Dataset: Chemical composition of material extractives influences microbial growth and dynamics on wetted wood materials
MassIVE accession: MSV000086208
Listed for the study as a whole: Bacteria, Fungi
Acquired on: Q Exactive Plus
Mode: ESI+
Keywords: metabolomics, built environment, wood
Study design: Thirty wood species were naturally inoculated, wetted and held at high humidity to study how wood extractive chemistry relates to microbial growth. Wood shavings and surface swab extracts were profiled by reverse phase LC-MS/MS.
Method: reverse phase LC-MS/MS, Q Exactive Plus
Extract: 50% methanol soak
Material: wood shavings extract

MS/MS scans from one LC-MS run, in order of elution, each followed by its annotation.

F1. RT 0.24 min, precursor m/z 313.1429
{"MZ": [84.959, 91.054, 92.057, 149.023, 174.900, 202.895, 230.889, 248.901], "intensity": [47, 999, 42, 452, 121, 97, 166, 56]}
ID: Assigned ions: 149.023 C8H5O3+, 91.054 C7H7+. [M+H]+ of C19H20O4: Benzyl butyl phthalate, CCCCOC(=O)c1ccccc1C(=O)OCc1ccccc1, or an isomer much like it.
Possible structures for C19H20O4 [M+H]+ (probability): Benzyl butyl phthalate, CCCCOC(=O)c1ccccc1C(=O)OCc1ccccc1, p=47%; not listed, p=53%

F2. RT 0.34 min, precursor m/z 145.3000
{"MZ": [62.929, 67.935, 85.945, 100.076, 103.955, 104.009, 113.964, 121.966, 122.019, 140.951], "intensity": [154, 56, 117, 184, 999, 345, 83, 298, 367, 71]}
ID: Unassigned.

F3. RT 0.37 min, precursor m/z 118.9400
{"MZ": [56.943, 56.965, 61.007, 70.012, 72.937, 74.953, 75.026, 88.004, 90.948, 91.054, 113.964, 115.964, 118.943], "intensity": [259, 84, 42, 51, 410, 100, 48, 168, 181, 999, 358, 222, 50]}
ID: No confident match or formula.

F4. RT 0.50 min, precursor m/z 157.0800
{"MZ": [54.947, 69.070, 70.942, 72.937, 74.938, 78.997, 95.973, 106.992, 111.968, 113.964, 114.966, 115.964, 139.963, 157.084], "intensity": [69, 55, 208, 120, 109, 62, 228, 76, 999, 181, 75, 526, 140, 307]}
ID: No annotation.

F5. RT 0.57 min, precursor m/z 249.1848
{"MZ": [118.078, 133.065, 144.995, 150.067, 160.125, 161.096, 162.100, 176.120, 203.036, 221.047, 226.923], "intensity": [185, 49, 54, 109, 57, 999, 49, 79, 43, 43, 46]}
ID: Ion formula C16H25O2+; adduct and structure open. May be an in-source fragment.

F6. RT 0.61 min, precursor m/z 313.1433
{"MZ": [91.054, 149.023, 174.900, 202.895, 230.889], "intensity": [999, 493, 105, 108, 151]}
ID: Fragments: 149.023 C8H5O3+, 91.054 C7H7+. [M+H]+ of C19H20O4: Benzyl butyl phthalate, CCCCOC(=O)c1ccccc1C(=O)OCc1ccccc1, or an isomer much like it. Class: Benzene and substituted derivatives.
Possible structures for C19H20O4 [M+H]+ (probability): Benzyl butyl phthalate, CCCCOC(=O)c1ccccc1C(=O)OCc1ccccc1, p=47%; not listed, p=53%

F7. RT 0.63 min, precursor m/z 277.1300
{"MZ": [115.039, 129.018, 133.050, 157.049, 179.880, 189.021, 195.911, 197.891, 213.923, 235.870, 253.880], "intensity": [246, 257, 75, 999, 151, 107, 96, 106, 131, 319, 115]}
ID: No annotation.

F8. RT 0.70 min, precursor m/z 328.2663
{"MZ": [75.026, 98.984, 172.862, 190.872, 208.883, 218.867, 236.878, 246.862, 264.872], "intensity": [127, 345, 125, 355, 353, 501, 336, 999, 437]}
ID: No confident match or formula.

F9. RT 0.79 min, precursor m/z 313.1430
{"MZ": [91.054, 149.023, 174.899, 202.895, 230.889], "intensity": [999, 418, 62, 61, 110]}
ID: Assigned ions: 149.023 C8H5O3+, 91.054 C7H7+. [M+H]+ of C19H20O4: Benzyl butyl phthalate, CCCCOC(=O)c1ccccc1C(=O)OCc1ccccc1, or an isomer much like it.
Possible structures for C19H20O4 [M+H]+ (probability): Benzyl butyl phthalate, CCCCOC(=O)c1ccccc1C(=O)OCc1ccccc1, p=46%; not listed, p=54%

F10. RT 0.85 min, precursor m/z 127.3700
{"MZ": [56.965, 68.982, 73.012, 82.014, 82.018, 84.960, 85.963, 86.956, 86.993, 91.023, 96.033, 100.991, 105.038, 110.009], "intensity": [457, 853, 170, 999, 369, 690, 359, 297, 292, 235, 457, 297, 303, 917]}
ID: Not annotated.

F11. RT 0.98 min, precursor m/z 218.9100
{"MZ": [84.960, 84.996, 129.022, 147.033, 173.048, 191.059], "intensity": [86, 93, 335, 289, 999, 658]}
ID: Unassigned.

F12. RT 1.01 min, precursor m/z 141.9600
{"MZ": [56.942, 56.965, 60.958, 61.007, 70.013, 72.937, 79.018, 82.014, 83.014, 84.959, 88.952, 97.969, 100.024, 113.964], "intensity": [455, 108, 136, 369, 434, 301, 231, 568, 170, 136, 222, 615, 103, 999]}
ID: Not annotated.

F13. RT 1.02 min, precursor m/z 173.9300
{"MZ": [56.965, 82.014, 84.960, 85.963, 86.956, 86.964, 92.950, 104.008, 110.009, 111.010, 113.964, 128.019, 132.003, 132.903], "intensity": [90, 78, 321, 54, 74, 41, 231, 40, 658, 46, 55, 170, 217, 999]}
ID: Not annotated.

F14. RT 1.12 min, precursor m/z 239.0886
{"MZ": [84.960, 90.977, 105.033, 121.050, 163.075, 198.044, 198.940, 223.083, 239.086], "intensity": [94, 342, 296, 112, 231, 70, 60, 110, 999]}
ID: Unassigned.

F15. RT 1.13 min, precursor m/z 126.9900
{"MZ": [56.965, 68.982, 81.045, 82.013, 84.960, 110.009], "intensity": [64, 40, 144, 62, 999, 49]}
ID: Unassigned.

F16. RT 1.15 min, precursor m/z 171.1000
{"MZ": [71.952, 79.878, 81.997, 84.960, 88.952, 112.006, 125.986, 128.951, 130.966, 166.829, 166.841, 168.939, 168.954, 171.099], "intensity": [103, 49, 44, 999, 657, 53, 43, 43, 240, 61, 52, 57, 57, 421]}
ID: Not annotated.

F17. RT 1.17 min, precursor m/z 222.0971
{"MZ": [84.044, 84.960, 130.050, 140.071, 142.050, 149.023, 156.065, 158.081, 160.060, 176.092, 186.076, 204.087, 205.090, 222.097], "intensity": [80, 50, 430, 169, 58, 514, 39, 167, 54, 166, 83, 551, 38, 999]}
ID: Assigned ions: 204.087 C8H14NO5+, 140.071 C7H10NO2+, 130.050 C5H8NO3+. Ion C8H16NO6+, likely [M+H]+ of C8H15NO6; structure open.
Possible structures for C8H15NO6 [M+H]+ (probability): O=C(O)C1CC(O)C(O)C(C(O)CO)N1, p=18%; CC(NC(CCC(=O)O)C(=O)O)C(O)O (in silico), p=3%; not listed, p=79%

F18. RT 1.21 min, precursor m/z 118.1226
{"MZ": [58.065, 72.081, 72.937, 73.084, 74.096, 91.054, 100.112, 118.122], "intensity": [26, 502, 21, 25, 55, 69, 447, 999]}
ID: Ion C6H16NO+, likely [M+H]+ of C6H15NO; structure open.
Possible structures for C6H15NO [M+H]+ (probability): N,N-Diethylethanolamine, CCN(CC)CCO, p=37%; 3-(ethylamino)butan-2-ol, CCNC(C)C(C)O, p=7%; not listed, p=56%

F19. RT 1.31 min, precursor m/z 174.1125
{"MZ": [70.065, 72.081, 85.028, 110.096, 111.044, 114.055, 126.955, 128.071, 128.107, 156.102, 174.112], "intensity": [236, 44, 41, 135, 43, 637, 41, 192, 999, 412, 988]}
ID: Assigned ions: 128.107 C7H14NO+, 114.055 C5H8NO2+. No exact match. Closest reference: a known compound, CCCNC(CCC(=O)O)C(=O)O ([M+H]+ 190.1074), shifted by -15.9949 (-O). Ion C8H16NO3+, neutral C8H15NO3. Treat the relationship as a lead only.

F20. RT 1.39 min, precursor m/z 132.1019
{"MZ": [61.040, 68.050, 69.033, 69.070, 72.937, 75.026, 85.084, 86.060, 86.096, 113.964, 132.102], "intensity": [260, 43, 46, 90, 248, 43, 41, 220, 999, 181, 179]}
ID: Main product ions: 86.096 C5H12N+, 86.060 C4H8NO+. Ion C6H14NO2+, likely [M+H]+ of C6H13NO2; structure open. Class: Carboxylic acids and derivatives.
Possible structures for C6H13NO2 [M+H]+ (probability): Leucine, CC(C)CC(N)C(=O)O, p=24%; Isoleucine, CCC(C)C(N)C(=O)O, p=11%; Norleucine, CCCCC(N)C(=O)O, p=3%; not listed, p=62%

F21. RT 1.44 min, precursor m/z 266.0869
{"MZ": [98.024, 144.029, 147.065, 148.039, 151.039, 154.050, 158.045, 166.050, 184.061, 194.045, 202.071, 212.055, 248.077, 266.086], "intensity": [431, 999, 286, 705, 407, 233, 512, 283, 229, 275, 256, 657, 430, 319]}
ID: Fragments: 248.077 C9H14NO7+, 212.055 C9H10NO5+, 158.045 C6H8NO4+, 148.039 C8H6NO2+, 144.029 C5H6NO4+, 98.024 C4H4NO2+. Ion C9H16NO8+, likely [M+H]+ of C9H15NO8; structure open.

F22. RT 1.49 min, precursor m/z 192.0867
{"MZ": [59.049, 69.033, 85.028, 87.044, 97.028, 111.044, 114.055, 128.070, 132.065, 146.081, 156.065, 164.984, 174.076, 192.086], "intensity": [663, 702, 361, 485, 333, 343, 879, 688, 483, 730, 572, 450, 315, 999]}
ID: Fragment formulas: 146.081 C6H12NO3+, 114.055 C5H8NO2+, 69.033 C4H5O+. Ion C7H14NO5+, likely [M+H]+ of C7H13NO5; structure open.

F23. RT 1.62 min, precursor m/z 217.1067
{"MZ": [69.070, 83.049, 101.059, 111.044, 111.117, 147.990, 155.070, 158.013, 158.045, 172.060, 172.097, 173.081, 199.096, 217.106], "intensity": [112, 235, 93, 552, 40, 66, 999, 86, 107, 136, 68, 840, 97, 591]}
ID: Peaks explained: 199.096 C10H15O4+, 173.081 C8H13O4+, 155.070 C8H11O3+, 111.044 C6H7O2+, 83.049 C5H7O+, 69.070 C5H9+. Ion formula C10H17O5+; adduct and structure open.

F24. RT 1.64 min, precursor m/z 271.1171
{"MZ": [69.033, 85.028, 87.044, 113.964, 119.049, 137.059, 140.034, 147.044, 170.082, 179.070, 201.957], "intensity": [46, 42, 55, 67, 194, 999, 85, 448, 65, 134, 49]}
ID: Ion C13H19O6+, likely [M+H]+ of C13H18O6; structure open.

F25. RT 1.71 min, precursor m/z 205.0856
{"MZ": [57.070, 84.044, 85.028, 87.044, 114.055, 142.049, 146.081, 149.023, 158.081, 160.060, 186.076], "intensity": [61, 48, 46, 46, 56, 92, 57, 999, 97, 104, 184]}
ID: Assigned ions: 149.023 C8H5O3+, 87.044 C4H7O2+, 85.028 C4H5O2+, 57.070 C4H9+. Ion formula C12H13O3+; adduct and structure open.

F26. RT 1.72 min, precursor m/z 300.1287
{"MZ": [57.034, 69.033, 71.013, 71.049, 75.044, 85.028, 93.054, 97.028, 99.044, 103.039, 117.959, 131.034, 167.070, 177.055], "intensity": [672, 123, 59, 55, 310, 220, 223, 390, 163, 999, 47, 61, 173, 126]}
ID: Fragments: 103.039 C4H7O3+, 97.028 C5H5O2+, 57.034 C3H5O+. Ion C10H22NO9+, likely [M+NH4]+ of C10H18O9; structure open.

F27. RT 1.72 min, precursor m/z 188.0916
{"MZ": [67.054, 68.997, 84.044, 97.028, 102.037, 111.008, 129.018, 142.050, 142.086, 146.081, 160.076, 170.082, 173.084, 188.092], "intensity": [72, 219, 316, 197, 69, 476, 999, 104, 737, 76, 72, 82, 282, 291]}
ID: Ion formula C8H14NO4+; adduct and structure open.

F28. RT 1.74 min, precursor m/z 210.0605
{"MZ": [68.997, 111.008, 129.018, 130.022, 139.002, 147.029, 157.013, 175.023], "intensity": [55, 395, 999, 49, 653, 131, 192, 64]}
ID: Peaks explained: 157.013 C6H5O5+, 147.029 C5H7O5+, 129.018 C5H5O4+, 111.008 C5H3O3+. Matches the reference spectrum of Citric acid. Formula C6H8O7, ion [M+NH4]+, structure C(C(=O)O)C(O)(CC(=O)O)C(=O)O.

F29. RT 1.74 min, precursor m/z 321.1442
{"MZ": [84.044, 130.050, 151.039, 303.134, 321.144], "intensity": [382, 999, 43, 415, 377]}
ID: Peaks explained: 303.134 C16H19N2O4+, 151.039 C8H7O3+, 130.050 C5H8NO3+, 84.044 C4H6NO+. Tentative composition C16H21N2O5+.

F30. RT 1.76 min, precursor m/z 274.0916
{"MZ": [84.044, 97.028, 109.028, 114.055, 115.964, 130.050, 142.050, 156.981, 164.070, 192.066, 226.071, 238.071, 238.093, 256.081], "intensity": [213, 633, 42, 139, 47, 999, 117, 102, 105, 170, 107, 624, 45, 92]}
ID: Assigned ions: 238.071 C11H12NO5+, 130.050 C5H8NO3+, 97.028 C5H5O2+. Ion formula C11H16NO7+; adduct and structure open.
Possible structures for C11H17NO8 [M+H-H2O]+ (probability): N-Fructosyl pyroglutamate, O=C(O)C1CCC(=O)N1CC1(O)OC(CO)C(O)C1O, p=12%; O=C(O)C1CCC(=O)N1CC1(O)OCC(O)C(O)C1O, p=7%; O=C(CN1C(=O)CCC1C(=O)O)C(O)C(O)C(O)CO, p=4%; not listed, p=77%

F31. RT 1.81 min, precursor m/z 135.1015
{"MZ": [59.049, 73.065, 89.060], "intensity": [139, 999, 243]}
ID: Fragments: 89.060 C4H9O2+, 73.065 C4H9O+, 59.049 C3H7O+. Ion formula C6H15O3+; adduct and structure open. May be an in-source fragment.

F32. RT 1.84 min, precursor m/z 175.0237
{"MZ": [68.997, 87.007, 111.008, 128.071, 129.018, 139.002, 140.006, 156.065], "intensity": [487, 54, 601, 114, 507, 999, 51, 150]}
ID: Peaks explained: 129.018 C5H5O4+, 111.008 C5H3O3+, 68.997 C3HO2+. Ion formula C6H7O6+; adduct and structure open.

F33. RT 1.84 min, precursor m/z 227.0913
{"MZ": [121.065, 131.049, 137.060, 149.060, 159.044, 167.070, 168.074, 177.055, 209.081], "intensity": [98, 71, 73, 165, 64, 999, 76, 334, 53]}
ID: Fragments: 177.055 C10H9O3+, 167.070 C9H11O3+, 149.060 C9H9O2+, 137.060 C8H9O2+, 131.049 C9H7O+, 121.065 C8H9O+. Ion formula C11H15O5+; adduct and structure open.
